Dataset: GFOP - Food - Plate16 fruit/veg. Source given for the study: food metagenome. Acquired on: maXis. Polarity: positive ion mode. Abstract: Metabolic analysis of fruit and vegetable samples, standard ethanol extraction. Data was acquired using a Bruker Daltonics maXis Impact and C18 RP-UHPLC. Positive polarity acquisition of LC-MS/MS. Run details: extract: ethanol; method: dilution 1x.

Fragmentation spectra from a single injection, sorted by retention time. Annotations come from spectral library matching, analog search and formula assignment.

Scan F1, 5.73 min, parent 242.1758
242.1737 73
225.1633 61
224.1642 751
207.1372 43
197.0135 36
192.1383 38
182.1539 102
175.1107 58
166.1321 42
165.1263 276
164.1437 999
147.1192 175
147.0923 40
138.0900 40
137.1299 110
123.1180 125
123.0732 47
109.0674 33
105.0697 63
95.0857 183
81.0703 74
Ion formula C13H24NO3+; adduct and structure open.
Peaks:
  242.1737 precursor
  224.1642 C13H22NO2+ (H2O lost)
  207.1372 C13H19O2+ (H2O + NH3 lost)
  182.1539 C11H20NO+ (C2H4O2 lost)
  175.1107 C12H15O+ (CH9NO2 lost)
  165.1263 C11H17O+ (C2H7NO2 lost)
  164.1437 C11H18N+ (C2H6O3 lost)
  105.0697 C8H9+
  95.0857 C7H11+
  81.0703 C6H9+

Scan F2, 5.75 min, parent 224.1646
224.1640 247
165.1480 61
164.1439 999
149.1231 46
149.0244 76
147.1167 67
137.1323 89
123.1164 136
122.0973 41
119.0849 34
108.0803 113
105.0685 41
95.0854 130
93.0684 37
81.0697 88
Ion C13H22NO2+, likely [M+H]+ of C13H21NO2; structure open.
Peaks:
  224.1640 precursor
  164.1439 C11H18N+ (C2H4O2 lost)
  147.1167 C11H15+ (C2H7NO2 lost)
  137.1323 C10H17+ (C3H5NO2 lost)
  123.1164 C9H15+
  122.0973 C8H12N+
  108.0803 C7H10N+
  95.0854 C7H11+
  81.0697 C6H9+

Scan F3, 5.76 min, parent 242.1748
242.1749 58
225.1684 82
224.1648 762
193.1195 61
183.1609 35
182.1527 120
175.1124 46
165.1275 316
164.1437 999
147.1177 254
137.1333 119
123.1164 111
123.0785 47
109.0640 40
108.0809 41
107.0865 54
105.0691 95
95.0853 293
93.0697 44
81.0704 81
Ion formula C13H24NO3+; adduct and structure open.
Peaks:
  242.1749 precursor
  224.1648 C13H22NO2+ (H2O lost)
  175.1124 C12H15O+ (CH9NO2 lost)
  165.1275 C11H17O+ (C2H7NO2 lost)
  164.1437 C11H18N+ (C2H6O3 lost)
  137.1333 C10H17+
  123.1164 C9H15+
  109.0640 C7H9O+
  108.0809 C7H10N+
  105.0691 C8H9+
  95.0853 C7H11+
  93.0697 C7H9+
  81.0704 C6H9+

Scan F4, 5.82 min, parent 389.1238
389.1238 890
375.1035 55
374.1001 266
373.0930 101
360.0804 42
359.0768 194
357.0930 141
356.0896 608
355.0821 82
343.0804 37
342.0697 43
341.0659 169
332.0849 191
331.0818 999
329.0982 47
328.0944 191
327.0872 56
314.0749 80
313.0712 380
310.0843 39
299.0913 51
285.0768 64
Formula C20H20O8, ion [M+H]+. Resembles Artemetin (COc1ccc(-c2oc3cc(OC)c(OC)c(O)c3c(=O)c2OC)cc1OC) but not peak for peak; possibly an isomer. Belongs to Phenylpropanoids and polyketides > Flavonoids.
Peaks:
  389.1238 precursor
  374.1001 C19H18O8+•
  359.0768 C18H15O8+ (C2H6 lost)
  356.0896 C19H16O7+•
  355.0821 C19H15O7+ (CH6O lost)
  343.0804 C18H15O7+ (C2H6O lost)
  341.0659 C18H13O7+ (C2H8O lost)
  331.0818 C17H15O7+ (C3H6O lost)
  328.0944 C18H16O6+•
  327.0872 C18H15O6+ (C2H6O2 lost)
  313.0712 C17H13O6+ (C3H8O2 lost)
  299.0913 C17H15O5+ (C3H6O3 lost)

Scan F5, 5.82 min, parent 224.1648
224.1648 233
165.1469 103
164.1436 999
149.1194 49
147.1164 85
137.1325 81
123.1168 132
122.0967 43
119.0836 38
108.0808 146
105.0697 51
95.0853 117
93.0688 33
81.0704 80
Ion formula C13H22NO2+; adduct and structure open.
Peaks:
  224.1648 precursor
  164.1436 C11H18N+ (C2H4O2 lost)
  147.1164 C11H15+ (C2H7NO2 lost)
  137.1325 C10H17+ (C3H5NO2 lost)
  123.1168 C9H15+
  122.0967 C8H12N+
  108.0808 C7H10N+
  105.0697 C8H9+
  95.0853 C7H11+
  81.0704 C6H9+

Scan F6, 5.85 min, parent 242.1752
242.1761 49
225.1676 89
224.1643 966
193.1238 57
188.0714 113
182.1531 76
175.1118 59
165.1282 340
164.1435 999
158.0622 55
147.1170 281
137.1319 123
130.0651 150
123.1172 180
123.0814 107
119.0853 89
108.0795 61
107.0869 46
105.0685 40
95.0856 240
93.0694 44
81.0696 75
Ion formula C13H24NO3+; adduct and structure open.
Peaks:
  242.1761 precursor
  224.1643 C13H22NO2+ (H2O lost)
  182.1531 C11H20NO+ (C2H4O2 lost)
  175.1118 C12H15O+ (CH9NO2 lost)
  165.1282 C11H17O+ (C2H7NO2 lost)
  164.1435 C11H18N+ (C2H6O3 lost)
  147.1170 C11H15+ (C2H9NO3 lost)
  137.1319 C10H17+
  130.0651 C9H8N+
  123.1172 C9H15+
  119.0853 C9H11+
  95.0856 C7H11+
  93.0694 C7H9+
  81.0696 C6H9+

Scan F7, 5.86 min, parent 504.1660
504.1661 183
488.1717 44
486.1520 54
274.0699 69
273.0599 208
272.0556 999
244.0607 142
Best formula C28H25NO8 as [M+H]+; not identified further.
Peaks:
  504.1661 precursor
  274.0699 C14H12NO5+
  272.0556 C14H10NO5+
  244.0607 C13H10NO4+

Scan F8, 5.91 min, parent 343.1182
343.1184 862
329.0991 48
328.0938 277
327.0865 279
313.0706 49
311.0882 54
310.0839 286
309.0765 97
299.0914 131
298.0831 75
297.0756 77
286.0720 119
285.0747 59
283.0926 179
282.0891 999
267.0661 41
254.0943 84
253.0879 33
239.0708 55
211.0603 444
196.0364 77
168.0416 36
Formula C19H18O6, ion [M+H]+. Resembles Tetramethylkaempferol (COc1ccc(-c2oc3cc(OC)cc(OC)c3c(=O)c2OC)cc1) but not peak for peak; possibly an isomer. Belongs to Phenylpropanoids and polyketides / Flavonoids.
Peaks:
  343.1184 precursor
  328.0938 C18H16O6+•
  327.0865 C18H15O6+ (CH4 lost)
  313.0706 C17H13O6+ (C2H6 lost)
  310.0839 C18H14O5+•
  309.0765 C18H13O5+ (CH6O lost)
  299.0914 C17H15O5+ (C2H4O lost)
  297.0756 C17H13O5+ (C2H6O lost)
  285.0747 C16H13O5+ (C3H6O lost)
  282.0891 C17H14O4+•
  239.0708 C15H11O3+

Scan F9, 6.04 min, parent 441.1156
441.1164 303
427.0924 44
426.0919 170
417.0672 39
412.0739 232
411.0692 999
Ion C21H22NaO9+, likely [M+Na]+ of C21H22O9; structure open. Likely class: Flavonoids.
Peaks:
  441.1164 precursor
  426.0919 C20H19NaO9+•
  411.0692 C19H16NaO9+ (C2H6 lost)
Structure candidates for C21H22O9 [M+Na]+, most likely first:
  Natsudaidain, COc1ccc(-c2oc3c(OC)c(OC)c(OC)c(OC)c3c(=O)c2O)cc1OC 0.16
  Gardenin A, COc1cc(-c2cc(=O)c3c(O)c(OC)c(OC)c(OC)c3o2)cc(OC)c1OC 0.04
  COc1ccc(-c2oc3c(OC)c(OC)c(OC)c(O)c3c(=O)c2OC)cc1OC 0.04
  something else 0.76

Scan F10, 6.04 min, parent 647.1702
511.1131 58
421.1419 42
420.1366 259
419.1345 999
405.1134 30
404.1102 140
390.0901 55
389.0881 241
Unassigned.

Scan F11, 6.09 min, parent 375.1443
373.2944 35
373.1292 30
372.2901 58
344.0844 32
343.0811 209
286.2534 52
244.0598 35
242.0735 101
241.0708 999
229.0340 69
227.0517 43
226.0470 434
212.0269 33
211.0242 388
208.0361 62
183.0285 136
Ion C20H23O7+, likely [M+H]+ of C20H22O7; structure open.
Peaks:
  241.0708 C11H13O6+
  229.0340 C9H9O7+
  226.0470 C10H10O6+•
  211.0242 C9H7O6+
  183.0285 C8H7O5+
Structure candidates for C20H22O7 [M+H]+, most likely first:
  5,6,7,8,4'-Pentamethoxyflavanone, COc1ccc(C2CC(=O)c3c(OC)c(OC)c(OC)c(OC)c3O2)cc1 0.31
  something else 0.69

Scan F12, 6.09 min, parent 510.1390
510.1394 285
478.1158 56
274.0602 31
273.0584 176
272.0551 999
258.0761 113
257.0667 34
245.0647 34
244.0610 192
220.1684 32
No confident match or formula.

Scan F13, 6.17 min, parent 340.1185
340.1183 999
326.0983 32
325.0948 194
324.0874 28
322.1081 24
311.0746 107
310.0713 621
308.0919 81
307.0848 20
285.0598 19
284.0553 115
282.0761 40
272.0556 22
Ion C19H18NO5+, likely [M+H]+ of C19H17NO5; structure open. Likely class: Quinolines and derivatives.
Peaks:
  340.1183 precursor
  325.0948 C18H15NO5+•
  324.0874 C18H14NO5+ (CH4 lost)
  310.0713 C17H12NO5+ (C2H6 lost)
  308.0919 C18H14NO4+ (CH4O lost)
  284.0553 C15H10NO5+ (C4H8 lost)
  282.0761 C16H12NO4+ (C3H6O lost)
Structure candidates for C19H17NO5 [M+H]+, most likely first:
  COc1c(O)ccc2c(=O)c3c(O)cc4c(c3[nH]c12)C=CC(C)(C)O4 0.20
  Citracridone III, Cn1c2c(O)c(O)ccc2c(=O)c2c(O)cc3c(c21)C=CC(C)(C)O3 0.05
  something else 0.75

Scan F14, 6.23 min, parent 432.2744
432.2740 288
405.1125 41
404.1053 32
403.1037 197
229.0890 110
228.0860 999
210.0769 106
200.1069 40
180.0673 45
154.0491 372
Not annotated.

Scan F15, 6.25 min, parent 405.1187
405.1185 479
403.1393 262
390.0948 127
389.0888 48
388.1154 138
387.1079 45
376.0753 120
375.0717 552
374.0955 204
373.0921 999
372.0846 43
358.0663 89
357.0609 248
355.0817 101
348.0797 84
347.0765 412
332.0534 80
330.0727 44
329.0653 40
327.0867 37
Ion C20H21O9+, likely [M+H]+ of C20H20O9; structure open. Likely class: Flavonoids.
Peaks:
  405.1185 precursor
  390.0948 C19H18O9+•
  388.1154 C20H20O8+•
  387.1079 C20H19O8+ (H2O lost)
  375.0717 C18H15O9+ (C2H6 lost)
  373.0921 C19H17O8+ (CH4O lost)
  357.0609 C18H13O8+ (C2H8O lost)
  355.0817 C19H15O7+ (CH6O2 lost)
  347.0765 C17H15O8+ (C3H6O lost)

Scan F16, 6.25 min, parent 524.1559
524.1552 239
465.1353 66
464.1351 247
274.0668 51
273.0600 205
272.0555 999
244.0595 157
No confident match or formula.

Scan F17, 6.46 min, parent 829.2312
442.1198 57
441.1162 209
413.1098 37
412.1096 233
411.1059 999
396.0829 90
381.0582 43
No annotation.

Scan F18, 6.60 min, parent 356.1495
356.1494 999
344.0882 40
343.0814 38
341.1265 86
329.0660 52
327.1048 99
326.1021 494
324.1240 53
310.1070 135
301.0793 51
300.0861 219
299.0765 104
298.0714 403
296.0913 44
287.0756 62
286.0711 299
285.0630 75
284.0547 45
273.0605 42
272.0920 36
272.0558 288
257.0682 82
Ion C20H22NO5+, likely [M+H]+ of C20H21NO5; structure open. Likely class: Quinolines and derivatives.
Peaks:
  356.1494 precursor
  341.1265 C19H19NO5+•
  326.1021 C18H16NO5+ (C2H6 lost)
  324.1240 C19H18NO4+ (CH4O lost)
  310.1070 C18H16NO4+ (C2H6O lost)
  300.0861 C16H14NO5+ (C4H8 lost)
  298.0714 C16H12NO5+ (C4H10 lost)
  296.0913 C17H14NO4+ (C3H8O lost)
  286.0711 C15H12NO5+ (C5H10 lost)
  285.0630 C15H11NO5+•
  284.0547 C15H10NO5+ (C5H12 lost)
  272.0920 C15H14NO4+ (C5H8O lost)
  272.0558 C14H10NO5+ (C6H12 lost)
  257.0682 C14H11NO4+•

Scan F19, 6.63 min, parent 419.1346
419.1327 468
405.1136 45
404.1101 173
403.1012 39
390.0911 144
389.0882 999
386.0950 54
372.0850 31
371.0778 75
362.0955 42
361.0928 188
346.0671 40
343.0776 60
Not annotated.

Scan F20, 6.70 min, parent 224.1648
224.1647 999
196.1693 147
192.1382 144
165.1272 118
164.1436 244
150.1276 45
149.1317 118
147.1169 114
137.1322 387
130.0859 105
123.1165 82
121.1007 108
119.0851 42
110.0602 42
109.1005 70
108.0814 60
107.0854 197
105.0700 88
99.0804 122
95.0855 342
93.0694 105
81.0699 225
Ion formula C13H22NO2+; adduct and structure open.
Peaks:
  224.1647 precursor
  196.1693 C12H22NO+ (CO lost)
  192.1382 C12H18NO+ (CH4O lost)
  165.1272 C11H17O+ (C2H5NO lost)
  164.1436 C11H18N+ (C2H4O2 lost)
  150.1276 C10H16N+ (C3H6O2 lost)
  149.1317 C11H17+ (C2H5NO2 lost)
  147.1169 C11H15+ (C2H7NO2 lost)
  137.1322 C10H17+ (C3H5NO2 lost)
  130.0859 C6H12NO2+ (C7H10 lost)
  123.1165 C9H15+
  121.1007 C9H13+
  119.0851 C9H11+
  110.0602 C6H8NO+
  109.1005 C8H13+
  108.0814 C7H10N+
  107.0854 C8H11+
  105.0700 C8H9+
  99.0804 C6H11O+
  95.0855 C7H11+
  93.0694 C7H9+
  81.0699 C6H9+

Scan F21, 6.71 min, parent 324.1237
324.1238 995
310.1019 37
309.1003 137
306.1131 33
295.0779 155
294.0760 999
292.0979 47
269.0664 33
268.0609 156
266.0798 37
Ion formula C19H18NO4+; adduct and structure open. Likely class: Quinolines and derivatives.
Peaks:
  324.1238 precursor
  309.1003 C18H15NO4+•
  294.0760 C17H12NO4+ (C2H6 lost)
  268.0609 C15H10NO4+ (C4H8 lost)

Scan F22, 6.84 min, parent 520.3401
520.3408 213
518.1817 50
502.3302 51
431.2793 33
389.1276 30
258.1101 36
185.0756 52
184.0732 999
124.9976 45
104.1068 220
[M+H]+ of LPC 18:2, C26H50NO7P (rule-based lipid annotation).
Peaks:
  520.3408 precursor
  502.3302 C26H49NO6P+ (H2O lost)
  184.0732 C5H15NO4P+
  104.1068 C5H14NO+

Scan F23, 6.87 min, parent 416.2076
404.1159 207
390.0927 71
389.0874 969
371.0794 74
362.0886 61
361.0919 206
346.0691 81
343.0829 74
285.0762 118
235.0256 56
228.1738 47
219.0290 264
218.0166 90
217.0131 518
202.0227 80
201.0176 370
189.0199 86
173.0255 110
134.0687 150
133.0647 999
No confident match or formula.

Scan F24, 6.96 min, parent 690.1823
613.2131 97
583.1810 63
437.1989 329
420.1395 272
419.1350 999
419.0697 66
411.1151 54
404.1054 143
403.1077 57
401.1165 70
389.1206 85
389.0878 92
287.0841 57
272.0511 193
Unassigned.

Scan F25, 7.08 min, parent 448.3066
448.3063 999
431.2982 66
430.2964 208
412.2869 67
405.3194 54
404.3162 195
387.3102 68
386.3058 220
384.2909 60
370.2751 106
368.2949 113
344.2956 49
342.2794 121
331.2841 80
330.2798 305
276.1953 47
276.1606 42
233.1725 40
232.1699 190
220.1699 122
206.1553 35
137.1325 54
Ion formula C26H42NO5+; adduct and structure open.
Peaks:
  448.3063 precursor
  430.2964 C26H40NO4+ (H2O lost)
  404.3162 C25H42NO3+ (CO2 lost)
  386.3058 C25H40NO2+ (CH2O3 lost)
  384.2909 C25H38NO2+ (CH2O2 + H2O lost)
  370.2751 C24H36NO2+ (C2H6O3 lost)
  368.2949 C25H38NO+ (CH4O4 lost)
  344.2956 C23H38NO+
  342.2794 C23H36NO+
  330.2798 C22H36NO+
  276.1953 C17H26NO2+
  232.1699 C15H22NO+
  220.1699 C14H22NO+
  137.1325 C10H17+
